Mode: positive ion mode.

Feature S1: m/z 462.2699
ms2 = {79.0545: (8, "C6H7+"), 93.0701: (8, "C7H9+"), 95.0492: (11, "C6H7O+"), 97.0650: (7, "C6H9O+"), 97.1013: (32, "C7H13+"), 107.0857: (12, "C8H11+"), 121.0649: (10, "C8H9O+"), 125.0600: (9, "C7H9O2+"), 125.0962: (100, "C8H13O+"), 143.1068: (16, "C8H15O2+"), 175.1118: (7, "C12H15O+"), 203.1066: (10, "C13H15O2+"), 221.1172: (11, "C13H17O3+"), 239.1277: (18, "C13H19O4+"), 249.1119: (9, "C14H17O4+"), 267.1227: 14, 409.2256: 9, 427.2350: 15}
ID: Ion C22H40NO9+, likely [M+NH4]+ of C22H36O9; structure open. Elutes at 6.8 min.

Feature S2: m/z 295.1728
ms2 = {95.0491: (5, "C6H7O+"), 105.0700: (22, "C8H9+"), 107.0856: (5, "C8H11+"), 133.0649: (34, "C9H9O+"), 133.1012: (7, "C10H13+"), 134.0727: (15, "C9H10O+•"), 135.0805: (100, "C9H11O+"), 151.0755: (20, "C9H11O2+"), 161.0963: (5, "C11H13O+"), 165.0370: (41, "C9H9OS+"), 167.0526: (13, "C9H11OS+"), 175.1119: (5, "C12H15O+"), 179.0525: (14, "C10H11OS+"), 189.1278: (4, "C13H17O+"), 217.1226: (6, "C14H17O2+ (C3H10S lost)"), 235.1323: 4, 277.1646: 16, 295.1728: (10, "precursor")}
ID: Precursor ion composition C17H27O2S+; no structure assigned. Elutes at 6.9 min.

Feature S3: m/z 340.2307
ms2 = {105.0700: (8, "C8H9+"), 133.0649: (18, "C9H9O+"), 134.0727: 9, 135.0805: (91, "C9H11O+"), 151.0755: (13, "C9H11O2+"), 165.0371: (28, "C9H9OS+"), 167.0527: (10, "C9H11OS+"), 178.1225: (5, "C11H16NO+"), 179.0527: (11, "C10H11OS+"), 259.1695: 6, 263.1282: 6, 277.1636: 30, 287.1644: 7, 295.1730: (100, "C17H27O2S+ (C2H7N lost)"), 305.1385: 14, 305.1750: 15, 323.1490: 13, 323.1856: 9}
ID: Composition C19H34NO2S+; not identified further. Elutes at 6.9 min.

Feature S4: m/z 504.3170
ms2 = {81.0702: (27, "C6H9+"), 82.0654: (29, "C5H8N+"), 93.0701: (22, "C7H9+"), 94.0653: (32, "C6H8N+"), 95.0493: (61, "C6H7O+"), 95.0856: (19, "C7H11+"), 105.0702: (21, "C8H9+"), 109.0651: (28, "C7H9O+"), 112.0761: (22, "C6H10NO+"), 119.0858: (16, "C9H11+"), 145.1014: (19, "C11H13+"), 193.1591: (34, "C13H21O+"), 208.1330: (21, "C12H18NO2+"), 306.2433: (51, "C19H32NO2+"), 324.2538: (100, "C19H34NO3+"), 424.2836: (29, "C24H40O6+•"), 486.3071: (43, "C25H44NO8+ (H2O lost)"), 504.3225: (27, "precursor")}
ID: Ion C25H46NO9+, likely [M+H]+ of C25H45NO9; structure open. Elutes at 7.7 min.

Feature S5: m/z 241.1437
ms2 = {93.0700: (11, "C7H9+"), 95.0856: (11, "C7H11+"), 107.0856: (30, "C8H11+"), 119.0857: (17, "C9H11+"), 121.1013: (99, "C9H13+"), 123.0805: (12, "C8H11O+"), 125.0962: (37, "C8H13O+"), 135.1169: (100, "C10H15+"), 145.1013: (18, "C11H13+ (C2H8O4 lost)"), 153.1275: (11, "C10H17O+ (C3H4O3 lost)"), 159.1170: (12, "C12H15+ (CH6O4 lost)"), 163.1119: (54, "C11H15O+ (C2H6O3 lost)"), 165.0912: (15, "C10H13O2+ (C3H8O2 lost)"), 177.1275: (23, "C12H17O+ (CH2O2 + H2O lost)"), 181.1225: (36, "C11H17O2+ (C2H4O2 lost)"), 205.1225: (51, "C13H17O2+ (2 H2O lost)"), 223.1331: (36, "C13H19O3+ (H2O lost)"), 241.1435: (65, "precursor")}
ID: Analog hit: 3-Butylidene-6,7-dihydroxy-4,5,6,7-tetrahydro-2-benzofuran-1(3H)-one | CCC=Cc1oc(O)c2c1CCC(O)C2O | [M+H]+ | delta +16.0313 | +CH4. That gives C13H20O4 ([M+H]+). Treat the relationship as a lead only. Elutes at 8.0 min.

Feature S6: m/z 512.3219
ms2 = {81.0702: (5, "C6H9+"), 95.0494: (6, "C6H7O+"), 95.0856: (6, "C7H11+"), 104.1071: (8, "C5H14NO+"), 107.0858: (5, "C8H11+"), 109.0649: (8, "C7H9O+"), 121.1015: (5, "C9H13+"), 123.0807: (5, "C8H11O+"), 127.0391: (79, "C6H7O3+"), 135.0806: (5, "C9H11O+"), 137.0598: (12, "C8H9O2+"), 145.0497: (29, "C6H9O4+"), 145.1012: (5, "C11H13+"), 149.0961: (6, "C10H13O+"), 155.1070: (7, "C9H15O2+"), 184.0735: (10, "C9H12O4+•"), 236.1497: (6, "C10H22NO5+"), 512.3227: (100, "precursor")}
ID: Composition C27H46NO8+; not identified further. Elutes at 8.0 min.

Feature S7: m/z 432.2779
ms2 = {81.0701: (29, "C6H9+"), 83.0494: (26, "C5H7O+"), 93.0700: (10, "C7H9+"), 95.0857: (31, "C7H11+"), 107.0856: (15, "C8H11+"), 109.0649: (8, "C7H9O+"), 109.1014: (22, "C8H13+"), 119.0854: (9, "C9H11+"), 121.1013: (17, "C9H13+"), 123.1169: (15, "C9H15+"), 126.0221: (100, "C2H8NO3S+"), 135.1168: (9, "C10H15+"), 137.1326: (9, "C10H17+"), 163.1120: (9, "C11H15O+"), 208.0640: (30, "C7H14NO4S+"), 247.2423: (12, "C18H31+"), 289.2530: (8, "C20H33O+"), 414.2711: 14}
ID: Ion C22H42NO5S+, likely [M+H]+ of C22H41NO5S; structure open. Elutes at 8.1 min.

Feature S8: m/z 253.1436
ms2 = {85.0286: (14, "C4H5O2+"), 99.0806: 11, 105.0700: (8, "C8H9+"), 107.0857: (7, "C8H11+"), 119.0856: (10, "C9H11+"), 123.0806: (6, "C8H11O+"), 133.1013: (14, "C10H13+"), 137.0962: (9, "C9H13O+"), 147.1169: (10, "C11H15+"), 161.0963: (17, "C11H13O+ (C3H8O3 lost)"), 175.1118: (32, "C12H15O+ (C2H6O3 lost)"), 179.1067: (10, "C11H15O2+ (C3H6O2 lost)"), 193.0860: (15, "C11H13O3+ (C3H8O lost)"), 193.1225: (29, "C12H17O2+ (C2H4O2 lost)"), 207.1381: (6, "C13H19O2+ (CH2O2 lost)"), 221.1175: (100, "C13H17O3+ (CH4O lost)"), 235.1329: (9, "C14H19O3+ (H2O lost)"), 253.1432: (19, "precursor")}
ID: Level 3: related to the [M+H]+ ion of Methyl jasmonate, CCC=CCC1C(=O)CCC1CC(=O)OC, with +CO (+27.9949 Da). That gives C14H20O4 ([M+H]+). The formula is firmer than the structure. Elutes at 8.1 min.

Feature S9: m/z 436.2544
ms2 = {83.0493: (15, "C5H7O+"), 97.0649: (7, "C6H9O+"), 99.0441: (12, "C5H7O2+"), 101.0599: (13, "C5H9O2+"), 111.0442: (100, "C6H7O2+"), 115.0755: (22, "C6H11O2+"), 129.0547: (41, "C6H9O3+"), 143.0704: (61, "C7H11O3+"), 147.0653: (6, "C6H11O4+"), 161.0810: (47, "C7H13O4+"), 169.0861: (14, "C9H13O3+"), 183.1018: (16, "C10H15O3+"), 187.0966: (31, "C9H15O4+"), 201.1121: (31, "C10H17O4+"), 215.1280: (72, "C11H19O4+"), 259.1541: (12, "C13H23O5+"), 387.2042: 9, 401.2178: (85, "C20H33O8+ (H2O + NH3 lost)")}
ID: Ion C20H38NO9+, likely [M+NH4]+ of C20H34O9; structure open. Elutes at 8.4 min.

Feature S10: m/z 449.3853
ms2 = {81.0702: (22, "C6H9+"), 85.0652: (16, "C5H9O+"), 93.0700: (17, "C7H9+"), 95.0494: (18, "C6H7O+"), 95.0856: (21, "C7H11+"), 107.0857: (22, "C8H11+"), 109.0649: (23, "C7H9O+"), 109.1014: (17, "C8H13+"), 119.0857: (15, "C9H11+"), 121.1013: (23, "C9H13+"), 123.0807: (20, "C8H11O+"), 145.1015: (17, "C11H13+"), 151.0754: (16, "C9H11O2+"), 157.1009: (16, "C12H13+"), 161.0961: (16, "C11H13O+"), 171.1165: (20, "C13H15+"), 173.0957: (16, "C12H13O+"), 225.1964: (100, "C13H25N2O+")}
ID: Composition C26H49N4O2+; not identified further. Elutes at 8.4 min.

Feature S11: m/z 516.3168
ms2 = {93.0700: (8, "C7H9+"), 107.0857: (9, "C8H11+"), 119.0858: (7, "C9H11+"), 135.0805: (10, "C9H11O+"), 155.0701: (7, "C8H11O3+"), 349.2163: 7, 367.2270: (17, "C24H31O3+"), 371.2225: (13, "C23H31O4+"), 385.2378: (35, "C24H33O4+"), 389.2327: (17, "C23H33O5+"), 395.2225: 33, 413.2328: (100, "C25H33O5+"), 431.2434: (98, "C25H35O6+ (CH11NO3 lost)"), 445.2586: (7, "C26H37O6+ (H9NO3 lost)"), 449.2545: (41, "C25H37O7+ (CH9NO2 lost)"), 463.2702: (21, "C26H39O7+ (2 H2O + NH3 lost)"), 467.2662: 11, 481.2826: 11}
ID: Ion C26H46NO9+, likely [M+NH4]+ of C26H42O9; structure open. Elutes at 8.5 min.

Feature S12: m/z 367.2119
ms2 = {81.0702: (5, "C6H9+"), 83.0857: (7, "C6H11+"), 93.0700: (18, "C7H9+"), 95.0492: (14, "C6H7O+"), 95.0857: (13, "C7H11+"), 97.0650: (12, "C6H9O+"), 107.0857: (6, "C8H11+"), 109.0649: (9, "C7H9O+"), 111.0806: (37, "C7H11O+"), 119.0857: (5, "C9H11+"), 121.0650: (8, "C8H9O+"), 123.0808: (4, "C8H11O+"), 125.0964: (9, "C8H13O+"), 139.0755: (100, "C8H11O2+"), 145.1012: (6, "C11H13+"), 153.0910: (5, "C9H13O2+"), 171.1018: (79, "C9H15O3+"), 332.1947: 4}
ID: Composition C20H31O6+; not identified further. Elutes at 8.6 min.

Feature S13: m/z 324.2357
ms2 = {79.0545: 1, 105.0700: (14, "C8H9+"), 107.0856: 1, 133.0649: (30, "C9H9O+"), 135.0805: (100, "C9H11O+"), 145.1042: 1, 151.0756: 13, 167.0524: 1, 192.1384: (13, "C12H18NO+"), 261.1487: 2, 271.1691: 1, 279.1780: (34, "C17H27OS+ (C2H7N lost)"), 289.1436: 1, 289.1796: 3, 307.1538: 2, 307.1900: 3}
ID: Tentative composition C19H34NOS+. Elutes at 8.6 min.

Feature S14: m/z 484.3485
ms2 = {95.0857: 2, 101.0599: (100, "C5H9O2+"), 107.0857: 2, 117.0911: 2, 135.0805: 3, 141.0547: (4, "C7H9O3+"), 159.1019: 2, 184.0735: (10, "C9H12O4+•"), 367.2274: 4, 371.2232: 3, 377.2111: 2, 385.2374: 7, 389.2332: 3, 395.2222: 9, 413.2327: 26, 431.2434: 24, 449.2540: 17, 467.2659: 5}
ID: Ion C23H50NO9+, likely [M+NH4]+ of C23H46O9; structure open. Elutes at 8.7 min.

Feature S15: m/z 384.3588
ms2 = {95.0857: (9, "C7H11+"), 107.0858: (7, "C8H11+"), 115.0867: (40, "C5H11N2O+"), 121.1012: (7, "C9H13+"), 142.1592: (10, "C9H20N+"), 184.1697: (11, "C11H22NO+"), 213.1964: (89, "C12H25N2O+"), 227.2121: (31, "C13H27N2O+"), 271.1694: 7, 303.1592: 7, 317.1753: 8, 325.3217: (100, "C20H41N2O+ (C2H5NO lost)"), 331.1901: 8, 335.1487: 8, 335.1855: 10, 349.2006: 13, 367.2140: 7, 384.3588: (57, "precursor")}
ID: Ion C22H46N3O2+, likely [M+H]+ of C22H45N3O2; structure open. Elutes at 8.7 min.

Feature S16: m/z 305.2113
ms2 = {107.0856: (52, "C8H11+"), 121.1012: (7, "C9H13+"), 133.1013: (4, "C10H13+"), 145.1012: (4, "C11H13+"), 149.0962: 4, 151.0755: (6, "C9H11O2+"), 159.1170: (4, "C12H15+"), 161.0963: (4, "C11H13O+"), 171.1170: (4, "C13H15+"), 179.1068: 4, 187.1120: 7, 189.1275: (5, "C13H17O+"), 207.1381: (6, "C13H19O2+ (C6H10O lost)"), 213.1274: 5, 227.1796: (3, "C17H23+ (C2H6O3 lost)"), 231.1382: (16, "C15H19O2+ (C4H10O lost)"), 269.1902: (9, "C19H25O+ (2 H2O lost)"), 287.2007: (100, "C19H27O2+ (H2O lost)")}
ID: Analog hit: parthenolide | C=C1C(=O)OC2C1CCC(C)=CCCC1(C)OC21 | [M+H]+ | delta +56.0626 | +C4H8. So [M+H]+ of C19H28O3. Treat the relationship as a lead only. Elutes at 8.7 min.

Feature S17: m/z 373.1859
ms2 = {81.0702: 2, 83.0494: (17, "C5H7O+"), 85.0287: 3, 95.0856: (5, "C7H11+"), 101.0598: (26, "C5H9O2+"), 107.0857: 2, 111.0442: (65, "C6H7O2+"), 119.0855: 2, 123.0806: 4, 129.0547: (24, "C6H9O3+"), 141.0913: 3, 147.0654: (6, "C6H11O4+"), 149.0962: 2, 169.0862: (16, "C9H13O3+"), 187.0966: (100, "C9H15O4+"), 227.1277: (11, "C12H19O4+"), 245.1383: (5, "C12H21O5+"), 373.1874: (39, "precursor")}
ID: Composition C18H29O8+; not identified further. Elutes at 9.0 min.

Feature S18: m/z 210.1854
ms2 = {79.0547: (2, "C6H7+"), 81.0701: (11, "C6H9+"), 83.0858: (4, "C6H11+"), 84.0808: (2, "C5H10N+"), 93.0701: (3, "C7H9+"), 95.0856: (12, "C7H11+"), 97.1013: (2, "C7H13+"), 98.0966: (2, "C6H12N+"), 107.0855: (2, "C8H11+"), 109.1013: (5, "C8H13+"), 111.0806: (2, "C7H11O+ (C6H13N lost)"), 121.1015: (3, "C9H13+ (C4H11NO lost)"), 133.1011: (2, "C10H13+ (C3H11NO lost)"), 139.1231: 8, 163.1484: (3, "C12H19+ (CH5NO lost)"), 167.1545: 5, 192.1752: (2, "C13H22N+ (H2O lost)"), 210.1854: (100, "precursor")}
ID: Composition C13H24NO+; not identified further. Elutes at 9.0 min.

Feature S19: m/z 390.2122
ms2 = {81.0701: 1, 83.0494: (8, "C5H7O+"), 85.0286: 3, 95.0856: 3, 101.0598: (11, "C5H9O2+"), 111.0442: (41, "C6H7O2+"), 123.0805: 2, 129.0547: (15, "C6H9O3+"), 141.0912: 2, 147.0654: 3, 151.0753: 1, 169.0861: (15, "C9H13O3+"), 187.0966: (86, "C9H15O4+"), 227.1279: (12, "C12H19O4+"), 245.1386: (7, "C12H21O5+"), 263.1280: 3, 355.1902: 2, 373.1861: (100, "C18H29O8+ (NH3 lost)")}
ID: Composition C18H32NO8+; not identified further. Class: Carboxylic acids and derivatives. Elutes at 9.0 min.

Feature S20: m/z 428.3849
ms2 = {81.0701: (4, "C6H9+"), 99.0442: (6, "C5H7O2+"), 107.0857: (4, "C8H11+"), 109.0649: (4, "C7H9O+"), 170.1540: (22, "C10H20NO+"), 173.0966: (4, "C12H13O+"), 181.1225: (6, "C11H17O2+"), 193.0865: (5, "C11H13O3+"), 194.0898: 4, 198.1854: (44, "C12H24NO+"), 205.1228: (5, "C13H17O2+"), 214.1804: (100, "C12H24NO2+"), 233.1174: 5, 242.2117: (18, "C14H28NO2+"), 251.1277: 6, 367.3322: (26, "C22H43N2O2+ (C2H7NO lost)"), 379.0400: 5, 428.3852: (25, "precursor")}
ID: Ion C24H50N3O3+, likely [M+H]+ of C24H49N3O3; structure open. Elutes at 9.1 min.

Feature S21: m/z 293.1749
ms2 = {85.0650: 18, 95.0856: (10, "C7H11+"), 107.0857: (9, "C8H11+"), 109.0652: (8, "C7H9O+"), 119.0857: (11, "C9H11+"), 121.1011: (9, "C9H13+"), 123.0805: (9, "C8H11O+"), 133.1015: (8, "C10H13+"), 135.0805: (8, "C9H11O+"), 145.1015: (10, "C11H13+"), 173.1329: (10, "C13H17+"), 177.0909: (12, "C11H13O2+"), 219.1383: (100, "C14H19O2+ (C3H6O2 lost)"), 233.1539: (17, "C15H21O2+ (C2H4O2 lost)"), 261.1487: 19, 275.1645: (15, "C17H23O3+ (H2O lost)"), 275.2003: 12, 293.1749: (29, "precursor")}
ID: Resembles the [M+H]+ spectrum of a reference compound (CC(C(=O)O)=C1CCC2(C)CCC(=O)C(C)C2C1=O, m/z 265.1434); the precursor differs by +C2H4. Ion C17H25O4+, neutral C17H24O4. The link is tentative. Elutes at 9.3 min.

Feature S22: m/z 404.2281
ms2 = {83.0494: (7, "C5H7O+"), 85.0286: 1, 85.0650: 1, 95.0856: 2, 101.0598: (15, "C5H9O2+"), 111.0441: (47, "C6H7O2+"), 123.0805: 1, 129.0547: (30, "C6H9O3+"), 141.0911: 1, 147.0653: (12, "C6H11O4+"), 169.0861: (12, "C9H13O3+"), 183.1018: (8, "C10H15O3+"), 187.0966: (14, "C9H15O4+"), 201.1122: (26, "C10H17O4+"), 241.1432: (5, "C13H21O4+"), 259.1534: 2, 287.1646: 1, 387.2018: (100, "C19H31O8+ (NH3 lost)")}
ID: Ion C19H34NO8+, likely [M+NH4]+ of C19H30O8; structure open. Elutes at 9.3 min.

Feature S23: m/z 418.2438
ms2 = {83.0493: (5, "C5H7O+"), 101.0598: (19, "C5H9O2+"), 111.0441: (45, "C6H7O2+"), 129.0546: (51, "C6H9O3+"), 147.0652: (24, "C6H11O4+"), 155.1067: 1, 183.1017: (25, "C10H15O3+"), 201.1121: (100, "C10H17O4+"), 255.1591: (6, "C14H23O4+"), 311.1492: 4, 329.1595: 12, 331.1307: 2, 347.1702: 1, 383.2074: 2, 401.2172: (30, "C20H33O8+ (NH3 lost)")}
ID: Formula C20H32O8, ion [M+NH4]+. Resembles (AA-BD)2 cylic (O=C1CCCCC(=O)OCCCCOC(=O)CCCCC(=O)OCCCCO1) but not peak for peak; possibly an isomer. Elutes at 9.4 min.

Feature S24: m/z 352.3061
ms2 = {81.0700: 3, 83.0857: (7, "C6H11+"), 85.1014: (36, "C6H13+"), 87.0442: (6, "C4H7O2+"), 89.0598: 100, 99.1171: 2, 107.0704: (6, "C4H11O3+"), 115.1118: (4, "C7H15O+"), 117.0913: 3, 133.0860: 54, 141.1640: 2, 151.0966: (8, "C6H15O4+"), 173.1538: (7, "C10H21O2+"), 177.1123: 12, 195.1228: (71, "C8H19O5+"), 229.2164: 3, 317.2114: 4, 335.2795: (68, "C18H39O5+ (NH3 lost)")}
ID: Ion C18H42NO5+, likely [M+NH4]+ of C18H38O5; structure open. Class: Organooxygen compounds. Elutes at 10.1 min.
Ranked candidates for C18H38O5 [M+NH4]+: 2-[2-[2-(2-decoxyethoxy)ethoxy]ethoxy]ethanol, CCCCCCCCCCOCCOCCOCCOCCO: 0.37; 2-[2-[2-[2-(8-methylnonoxy)ethoxy]ethoxy]ethoxy]ethanol, CC(C)CCCCCCCOCCOCCOCCOCCO: 0.05; something else: 0.58

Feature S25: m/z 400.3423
ms2 = {81.0702: (5, "C6H9+"), 85.0285: (6, "C4H5O2+"), 95.0857: (7, "C7H11+"), 99.0441: (18, "C5H7O2+"), 105.0700: (4, "C8H9+"), 107.0857: (5, "C8H11+"), 109.0651: (6, "C7H9O+"), 109.1014: (5, "C8H13+"), 153.0911: (6, "C9H13O2+"), 155.1069: (4, "C9H15O2+"), 159.1169: 4, 161.1328: (11, "C12H17+"), 205.1227: (5, "C13H17O2+"), 206.1262: 6, 283.2635: (100, "C18H35O2+"), 291.1949: 6, 297.2979: 6, 400.3422: (36, "precursor")}
ID: Composition C23H46NO4+; not identified further. Elutes at 10.1 min.

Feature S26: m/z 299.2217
ms2 = {83.0494: (16, "C5H7O+"), 85.0285: 2, 95.0857: 3, 101.0598: (43, "C5H9O2+"), 111.0441: (98, "C6H7O2+"), 123.0805: 2, 129.0547: (41, "C6H9O3+"), 141.0911: 2, 147.0653: (11, "C6H11O4+"), 169.0861: (18, "C9H13O3+"), 187.0966: (15, "C9H15O4+"), 299.2220: (100, "precursor")}
ID: Composition C17H31O4+; not identified further. Class: Fatty Acyls. Elutes at 10.2 min.

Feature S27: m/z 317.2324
ms2 = {83.0494: (15, "C5H7O+"), 85.0286: 2, 85.0650: 1, 88.0758: 4, 95.0857: 2, 101.0598: (57, "C5H9O2+"), 106.0864: 8, 107.0906: 2, 111.0442: (88, "C6H7O2+"), 123.0806: 2, 129.0547: (54, "C6H9O3+"), 141.0912: 2, 147.0653: (27, "C6H11O4+"), 169.0861: (13, "C9H13O3+"), 187.0967: (43, "C9H15O4+"), 256.2357: 2, 299.2221: (100, "C17H31O4+ (H2O lost)")}
ID: Ion C17H33O5+, likely [M+H]+ of C17H32O5; structure open. Class: Fatty Acyls. Elutes at 10.2 min.

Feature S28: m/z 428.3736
ms2 = {79.0545: 3, 81.0701: (8, "C6H9+"), 83.0858: (6, "C6H11+"), 93.0701: (6, "C7H9+"), 95.0857: (11, "C7H11+"), 97.0650: (6, "C6H9O+"), 97.1013: (6, "C7H13+"), 99.0442: (22, "C5H7O2+"), 107.0857: (7, "C8H11+"), 109.1014: (7, "C8H13+"), 121.1013: (14, "C9H13+"), 123.1169: 3, 135.1169: (9, "C10H15+"), 149.1327: 3, 247.2424: 7, 309.2792: (100, "C20H37O2+"), 311.2858: 2, 428.3738: (56, "precursor")}
ID: Composition C25H50NO4+; not identified further. Elutes at 10.2 min.

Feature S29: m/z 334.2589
ms2 = {83.0493: (5, "C5H7O+"), 85.0650: 1, 101.0598: (18, "C5H9O2+"), 111.0442: (33, "C6H7O2+"), 129.0547: (23, "C6H9O3+"), 147.0653: (12, "C6H11O4+"), 169.0861: (6, "C9H13O3+"), 187.0966: 22, 299.2221: (100, "C17H31O4+ (H2O + NH3 lost)"), 317.2115: 1}
ID: Composition C17H36NO5+; not identified further. Class: Fatty Acyls. Elutes at 10.2 min.

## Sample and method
Source given for the study: Ocean Environmental Samples
Instrument: Q Exactive
Method: Q Exactive LC-MS
Data set: 220420 PlumesBlooms EnvMetabOrbi
Accession: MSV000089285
